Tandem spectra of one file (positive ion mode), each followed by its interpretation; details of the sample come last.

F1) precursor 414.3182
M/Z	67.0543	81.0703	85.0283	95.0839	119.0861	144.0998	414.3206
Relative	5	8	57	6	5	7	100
assignment	C5H7+	C6H9+	C4H5O2+	-	C9H11+	-	precursor
Annotation?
Composition C23H44NO5+; not identified further. Class: Fatty Acyls. (p = 1.00). RT = 7.3 min

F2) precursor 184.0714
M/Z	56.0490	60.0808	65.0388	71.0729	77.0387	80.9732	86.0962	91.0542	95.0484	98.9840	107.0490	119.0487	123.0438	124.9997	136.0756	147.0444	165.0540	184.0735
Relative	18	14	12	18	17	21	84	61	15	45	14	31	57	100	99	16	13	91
assignment	C3H6N+	C3H10N+ protonated trimethylamine	C5H5+	-	-	H2O3P+	C5H12N+ (loss of H3PO4)	-	-	H4O4P+ (loss of C5H11N)	-	-	-	C2H6O4P+ (loss of C3H9N)	-	-	-	precursor
Annotation?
Phosphocholine, C[N+](C)(C)CCOP(=O)([O-])O; C5H15NO4P, [M]+. No standard was run. Class: Organonitrogen compounds. (p = 0.94). RT = 0.7 min.
Possible structures for C5H14NO4P [M]+ (probability): Phosphocholine, C[N+](C)(C)CCOP(=O)([O-])O, p=94%; none of these, p=6%

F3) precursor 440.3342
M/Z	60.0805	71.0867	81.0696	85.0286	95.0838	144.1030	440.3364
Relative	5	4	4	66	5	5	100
assignment	C3H10N+	-	C6H9+	C4H5O2+	-	-	precursor
Annotation?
Lipid: CAR 18:2;O (C25H45NO5, [M+H]+). RT = 7.5 min

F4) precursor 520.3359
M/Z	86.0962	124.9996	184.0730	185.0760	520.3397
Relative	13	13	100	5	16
assignment	C5H12N+	C2H6O4P+	C5H15NO4P+	-	precursor
Which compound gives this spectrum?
Level 3: LPC 18:2 | C26H50NO7P | [M+H]+. RT = 8.2 min

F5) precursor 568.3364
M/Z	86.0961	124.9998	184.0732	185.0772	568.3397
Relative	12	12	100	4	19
assignment	C5H12N+	C2H6O4P+	C5H15NO4P+	-	precursor
Best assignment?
[M+H]+ of LPC 22:6, C30H50NO7P (rule-based lipid annotation). RT = 8.2 min

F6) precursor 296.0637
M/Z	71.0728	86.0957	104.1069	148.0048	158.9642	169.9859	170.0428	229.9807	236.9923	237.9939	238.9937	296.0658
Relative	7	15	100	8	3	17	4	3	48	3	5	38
assignment	-	C5H12N+	C5H14NO+ choline	-	-	-	-	-	C5H11KO6P+ (loss of C3H9N)	-	-	precursor
Identity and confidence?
Glycero-3-phosphocholine, C[N+](C)(C)CCOP(=O)([O-])OCC(O)CO; C8H20NO6P, [M+K]+. No standard was run. Class: Glycerophospholipids. (p = 0.92). RT = 0.4 min.
Possible structures for C8H20NO6P [M+K]+ (probability): Glycero-3-phosphocholine, C[N+](C)(C)CCOP(=O)([O-])OCC(O)CO, p=92%; none of these, p=8%

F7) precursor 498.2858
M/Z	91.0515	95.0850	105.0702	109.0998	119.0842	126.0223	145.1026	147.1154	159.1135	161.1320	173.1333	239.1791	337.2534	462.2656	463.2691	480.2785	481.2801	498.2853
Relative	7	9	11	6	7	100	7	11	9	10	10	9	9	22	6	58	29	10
assignment	-	C7H11+	C8H9+	-	-	C2H8NO3S+	-	-	-	C12H17+	C13H17+	C18H23+	C24H33O+	C26H40NO4S+ (loss of 2 H2O)	-	C26H42NO5S+ (loss of H2O)	-	precursor
Best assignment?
Composition C26H44NO6S+; not identified further. Class: Steroids and steroid derivatives. (p = 0.99). RT = 5.7 min

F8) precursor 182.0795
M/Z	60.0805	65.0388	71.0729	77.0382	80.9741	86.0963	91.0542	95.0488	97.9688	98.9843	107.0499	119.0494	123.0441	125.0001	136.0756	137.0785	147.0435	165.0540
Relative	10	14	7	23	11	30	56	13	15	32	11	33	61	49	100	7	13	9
assignment	-	C5H5+	-	C6H5+	-	-	C7H7+ (loss of C2H5NO3)	C6H7O+ (loss of C3H5NO2)	-	-	C7H7O+ (loss of C2H5NO2)	C8H7O+ (loss of CH5NO2)	C7H7O2+ (loss of C2H5NO)	-	C8H10NO+ (loss of CH2O2)	-	C9H7O2+ (loss of H2O + NH3)	C9H9O3+ (loss of NH3)
Identity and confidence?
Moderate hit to Tyrosine, NC(Cc1ccc(O)cc1)C(=O)O; C9H11NO3 as [M+H]+. The formula is firmer than the structure. Compound class: Organic acids and derivatives / Carboxylic acids and derivatives. RT = 0.9 min

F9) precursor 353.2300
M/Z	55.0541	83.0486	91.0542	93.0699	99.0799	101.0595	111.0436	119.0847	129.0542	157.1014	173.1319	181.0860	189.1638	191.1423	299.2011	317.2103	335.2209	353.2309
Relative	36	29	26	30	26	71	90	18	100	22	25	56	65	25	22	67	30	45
assignment	C4H7+	C5H7O+	C7H7+	C7H9+	C6H11O+	C5H9O2+	C6H7O2+	C9H11+	C6H9O3+	C12H13+	C13H17+	C10H13O3+	C14H21+	C13H19O+	C20H27O2+ (loss of 3 H2O)	C20H29O3+ (loss of 2 H2O)	C20H31O4+ (loss of H2O)	precursor
Identity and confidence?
Composition C20H33O5+; not identified further. (p = 1.00). RT = 5.6 min

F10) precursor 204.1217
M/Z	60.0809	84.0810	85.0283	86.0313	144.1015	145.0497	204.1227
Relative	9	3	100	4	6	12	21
assignment	C3H10N+ protonated trimethylamine	C5H10N+	C4H5O2+ acylcarnitine marker	-	C7H14NO2+ (loss of C2H4O2)	C6H9O4+ (loss of C3H9N)	precursor
Which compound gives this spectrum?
Neutral formula C9H17NO4 ([M+H]+); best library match Acetylcarnitine, SMILES CC(=O)OC(CC(=O)[O-])C[N+](C)(C)C. (Fatty Acyls). RT = 0.6 min

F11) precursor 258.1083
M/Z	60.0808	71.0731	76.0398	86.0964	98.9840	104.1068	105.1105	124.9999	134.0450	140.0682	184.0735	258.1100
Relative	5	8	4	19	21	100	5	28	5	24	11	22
assignment	C3H10N+	-	-	C5H12N+	H4O4P+	C5H14NO+	-	C2H6O4P+	-	-	C5H15NO4P+ (loss of C3H6O2)	precursor
Annotation?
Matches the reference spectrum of Glycero-3-phosphocholine. Formula C8H21NO6P, ion [M]+, structure P(=O)(O)(OCC[N+](C)(C)C)OCC(O)CO. Compound class: Glycerophospholipids. RT = 0.6 min

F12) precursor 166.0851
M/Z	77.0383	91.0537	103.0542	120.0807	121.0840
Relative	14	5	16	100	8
assignment	C6H5+ phenyl	C7H7+ benzyl/tropylium	C8H7+ (loss of CH5NO2)	C8H10N+ phenylalanine immonium	-
What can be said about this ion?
Phenylalanine, NC(Cc1ccccc1)C(=O)O; C9H11NO2, [M+H]+. No standard was run. Class: Carboxylic acids and derivatives. (p = 0.94). RT = 1.5 min.
Possible structures for C9H11NO2 [M+H]+ (probability): Phenylalanine, NC(Cc1ccccc1)C(=O)O, p=94%; none of these, p=6%

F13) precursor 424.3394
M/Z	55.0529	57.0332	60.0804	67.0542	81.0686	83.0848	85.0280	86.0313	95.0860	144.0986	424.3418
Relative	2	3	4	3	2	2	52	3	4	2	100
assignment	-	C3H5O+	C3H10N+	C5H7+	-	C6H11+	C4H5O2+	-	C7H11+	-	precursor
What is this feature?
Composition C25H46NO4+; not identified further. Class: Fatty Acyls. (p = 1.00). RT = 8.1 min

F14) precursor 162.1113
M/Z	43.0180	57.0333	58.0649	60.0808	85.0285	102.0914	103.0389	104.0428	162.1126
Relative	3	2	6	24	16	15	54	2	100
assignment	C2H3O+	-	C3H8N+	C3H10N+	C4H5O2+ (loss of C3H11NO)	C5H12NO+ (loss of C2H4O2)	C4H7O3+ (loss of C3H9N)	-	precursor
Which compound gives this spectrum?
Composition C7H16NO3+; not identified further. Class: Organonitrogen compounds. (p = 1.00). RT = 0.4 min

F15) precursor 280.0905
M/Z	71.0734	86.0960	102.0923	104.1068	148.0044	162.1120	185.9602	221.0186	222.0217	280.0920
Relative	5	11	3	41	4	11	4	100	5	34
assignment	-	C5H12N+	-	C5H14NO+ choline	-	C7H16NO3+	-	C5H11NaO6P+ (loss of C3H9N)	-	precursor
Best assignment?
Glycero-3-phosphocholine, C[N+](C)(C)CCOP(=O)([O-])OCC(O)CO; C8H20NO6P, [M+Na]+. No standard was run. Class: Glycerophospholipids. (p = 0.96). RT = 0.5 min.
Possible structures for C8H20NO6P [M+Na]+ (probability): Glycero-3-phosphocholine, C[N+](C)(C)CCOP(=O)([O-])OCC(O)CO, p=96%; none of these, p=4%

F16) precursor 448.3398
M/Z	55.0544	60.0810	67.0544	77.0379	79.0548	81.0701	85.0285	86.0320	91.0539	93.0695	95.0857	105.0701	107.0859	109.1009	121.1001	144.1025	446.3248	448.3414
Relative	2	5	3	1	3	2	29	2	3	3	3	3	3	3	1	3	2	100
assignment	C4H7+	C3H10N+	C5H7+	-	C6H7+	C6H9+	C4H5O2+	-	C7H7+	C7H9+	C7H11+	C8H9+	C8H11+	C8H13+	C9H13+	C7H14NO2+	-	precursor
What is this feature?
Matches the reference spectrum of CAR 20:4: C27H45NO4, ion [M+H]+. Belongs to acylcarnitine. RT = 8.1 min

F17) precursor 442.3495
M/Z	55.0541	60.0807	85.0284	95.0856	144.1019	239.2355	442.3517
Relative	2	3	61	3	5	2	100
assignment	-	C3H10N+	C4H5O2+	C7H11+	C7H14NO2+	-	precursor
Annotation?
Lipid: CAR 18:1;O (C25H47NO5, [M+H]+). RT = 7.9 min

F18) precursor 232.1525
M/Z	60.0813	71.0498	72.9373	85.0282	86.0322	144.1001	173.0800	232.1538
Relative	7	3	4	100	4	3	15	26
assignment	C3H10N+	C4H7O+	-	C4H5O2+	-	-	C8H13O4+ (loss of C3H9N)	precursor
What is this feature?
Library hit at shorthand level: CAR 4:0 | C11H21NO4 | [M+H]+. Belongs to acylcarnitine. RT = 2.4 min

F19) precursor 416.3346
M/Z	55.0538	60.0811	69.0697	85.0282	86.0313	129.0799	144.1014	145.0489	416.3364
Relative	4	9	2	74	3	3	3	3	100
assignment	C4H7+	C3H10N+	-	C4H5O2+	-	-	C7H14NO2+	-	precursor
Which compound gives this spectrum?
[M+H]+ of CAR 16:0;O, C23H45NO5 (rule-based lipid annotation). RT = 7.8 min

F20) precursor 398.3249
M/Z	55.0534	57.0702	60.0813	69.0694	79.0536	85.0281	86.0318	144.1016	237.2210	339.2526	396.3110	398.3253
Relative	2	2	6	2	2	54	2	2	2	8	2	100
assignment	-	-	C3H10N+	C5H9+	C6H7+	C4H5O2+	-	-	-	C20H35O4+ (loss of C3H9N)	-	precursor
Identity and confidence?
Lipid: CAR 16:1 (C23H43NO4, [M+H]+). The chain is known only by its carbons and double bonds. RT = 7.9 min

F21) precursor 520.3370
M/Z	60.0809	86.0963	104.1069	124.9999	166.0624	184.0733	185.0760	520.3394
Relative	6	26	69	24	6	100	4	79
assignment	C3H10N+	C5H12N+	C5H14NO+	C2H6O4P+	C5H13NO3P+	C5H15NO4P+	-	precursor
Which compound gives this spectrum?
[M+H]+ of LPC 18:2, C26H50NO7P (rule-based lipid annotation). RT = 8.4 min

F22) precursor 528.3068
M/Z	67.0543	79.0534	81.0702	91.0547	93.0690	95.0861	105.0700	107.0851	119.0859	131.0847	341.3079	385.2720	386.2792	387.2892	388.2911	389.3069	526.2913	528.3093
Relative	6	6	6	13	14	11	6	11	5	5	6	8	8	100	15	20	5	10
assignment	C5H7+	C6H7+	C6H9+	C7H7+	C7H9+	C7H11+	C8H9+	C8H11+	C9H11+	C10H11+	-	-	C21H41NO3P+	C25H39O3+	-	-	-	precursor
Best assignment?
Level 3: LPE 22:5 | C27H46NO7P | [M+H]+. RT = 8.4 min

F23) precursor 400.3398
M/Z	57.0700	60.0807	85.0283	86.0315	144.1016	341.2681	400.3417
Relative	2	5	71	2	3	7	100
assignment	-	C3H10N+	C4H5O2+	-	C7H14NO2+	C20H37O4+ (loss of C3H9N)	precursor
Which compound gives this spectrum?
Composition C23H46NO4+; not identified further. Class: Fatty Acyls. (p = 1.00). RT = 8.4 min

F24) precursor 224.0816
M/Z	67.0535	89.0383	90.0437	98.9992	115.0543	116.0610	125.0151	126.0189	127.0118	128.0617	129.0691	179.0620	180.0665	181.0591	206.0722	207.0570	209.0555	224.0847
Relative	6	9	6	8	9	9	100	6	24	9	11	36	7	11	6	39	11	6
assignment	C5H7+	C7H5+	-	C5H4Cl+	C9H7+	-	C7H6Cl+ (loss of C5H9NO)	-	-	-	C10H9+ (loss of C2H6ClNO)	C11H12Cl+ (loss of CH3NO)	-	-	C12H13ClN+ (loss of H2O)	C12H12ClO+ (loss of NH3)	-	precursor
What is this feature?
Composition C12H15ClNO+; not identified further. Class: Benzene and substituted derivatives. (p = 1.00). RT = 4.1 min

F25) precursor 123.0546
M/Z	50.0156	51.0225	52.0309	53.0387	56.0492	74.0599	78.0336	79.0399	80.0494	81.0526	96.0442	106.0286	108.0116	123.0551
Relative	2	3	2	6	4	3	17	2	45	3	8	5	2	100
assignment	-	C4H3+ (loss of C2H4N2O)	-	C4H5+ (loss of C2H2N2O)	-	-	C5H4N+ (loss of CH3NO)	-	C5H6N+ (loss of HNCO)	-	C5H6NO+ (loss of HCN)	C6H4NO+ (loss of NH3)	-	precursor
Which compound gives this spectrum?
[M+H]+ of Nicotinamide (C6H6N2O); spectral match. NC(=O)c1cccnc1. Belongs to Organoheterocyclic compounds / Pyridines and derivatives. RT = 0.9 min

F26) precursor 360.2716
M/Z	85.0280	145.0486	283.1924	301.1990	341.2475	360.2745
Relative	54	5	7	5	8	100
assignment	C4H5O2+	C6H9O4+	-	C16H29O5+ (loss of C3H9N)	-	precursor
What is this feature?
Composition C19H38NO5+; not identified further. (p = 0.98). RT = 6.4 min

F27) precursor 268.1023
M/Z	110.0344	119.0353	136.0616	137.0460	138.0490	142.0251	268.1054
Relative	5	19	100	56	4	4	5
assignment	-	C5H3N4+	C5H6N5+ protonated adenine	C5H5N4O+	-	-	precursor
Best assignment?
Level 2: Adenosine | C10H13N5O4 | [M+H]+ | Nc1ncnc2c1ncn2C1OC(CO)C(O)C1O Isomers are not excluded. (Nucleosides, nucleotides, and analogues / Purine nucleosides). RT = 0.8 min

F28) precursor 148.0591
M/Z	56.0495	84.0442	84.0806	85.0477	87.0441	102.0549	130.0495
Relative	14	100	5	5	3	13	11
assignment	C3H6N+ (loss of C2H4O4)	C4H6NO+ (loss of CH2O2 + H2O)	-	-	-	C4H8NO2+ (loss of CH2O2)	C5H8NO3+ (loss of H2O)
What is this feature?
glutamic acid, NC(CCC(=O)O)C(=O)O; C5H9NO4, [M+H]+. No standard was run. Class: Carboxylic acids and derivatives. (p = 0.93). RT = 0.5 min.
Possible structures for C5H9NO4 [M+H]+ (probability): glutamic acid, NC(CCC(=O)O)C(=O)O, p=93%; none of these, p=7%

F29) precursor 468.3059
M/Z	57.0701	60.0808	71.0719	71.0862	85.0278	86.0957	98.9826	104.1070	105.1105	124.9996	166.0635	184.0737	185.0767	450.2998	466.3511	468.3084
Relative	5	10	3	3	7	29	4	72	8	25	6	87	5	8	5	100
assignment	C4H9+	C3H10N+	-	-	C4H5O2+	C5H12N+	-	C5H14NO+	-	C2H6O4P+	C5H13NO3P+	C5H15NO4P+	-	C22H45NO6P+ (loss of H2O)	-	precursor
Identity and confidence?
Fragments are those of a lysophosphatidylcholine. Mass fits LPC 14:0, C22H46NO7P, as [M+H]+. RT = 7.9 min

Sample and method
Sample origin: Mus musculus
Mass spectrometer: impact II
Sample metadata: material: lung; method: reversed-phase C18, positive mode, Impact II QTOF
Data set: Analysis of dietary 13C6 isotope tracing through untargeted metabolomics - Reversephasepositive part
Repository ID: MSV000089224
